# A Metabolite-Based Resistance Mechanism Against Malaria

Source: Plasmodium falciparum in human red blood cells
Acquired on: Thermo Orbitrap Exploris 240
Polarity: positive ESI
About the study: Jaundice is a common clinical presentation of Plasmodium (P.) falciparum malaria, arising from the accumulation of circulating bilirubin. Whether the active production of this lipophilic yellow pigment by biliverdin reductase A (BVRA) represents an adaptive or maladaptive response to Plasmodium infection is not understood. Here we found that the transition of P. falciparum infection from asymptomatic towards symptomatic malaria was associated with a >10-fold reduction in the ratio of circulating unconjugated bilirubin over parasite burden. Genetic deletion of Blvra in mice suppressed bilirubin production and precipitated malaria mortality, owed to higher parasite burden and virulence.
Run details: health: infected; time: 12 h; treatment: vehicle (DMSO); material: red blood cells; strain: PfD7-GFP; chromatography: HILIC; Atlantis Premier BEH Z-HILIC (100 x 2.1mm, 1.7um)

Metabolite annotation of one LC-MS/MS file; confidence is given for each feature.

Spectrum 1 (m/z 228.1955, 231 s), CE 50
intense [over 30%]: 60.0808 [C3H10N+ (loss of C10H16O2)]; 67.0542 [C5H7+ (loss of C8H19NO2)]; 92.0367; 94.9903; 95.0853 [C7H11+ (loss of C6H15NO2)]; 138.8185
Call: Ion formula C13H26NO2+; adduct and structure open.

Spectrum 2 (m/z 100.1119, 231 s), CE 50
intense [over 30%]: 83.0852 [C6H11+ (loss of NH3)]; 100.1120 [C6H14N+ (precursor)]
moderate [5 to 30%]: 47.0397; 55.0543 [C4H7+ (loss of C2H7N)]
Call: Ion formula C6H14N+; adduct and structure open.

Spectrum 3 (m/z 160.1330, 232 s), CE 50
intense [over 30%]: 55.0542 [C4H7+ (loss of C4H11NO2)]; 56.0575; 60.0808 [C3H10N+ (loss of C5H8O2)]; 102.0631
moderate [5 to 30%]: 50.0787
Call: Ion formula C8H18NO2+; adduct and structure open.
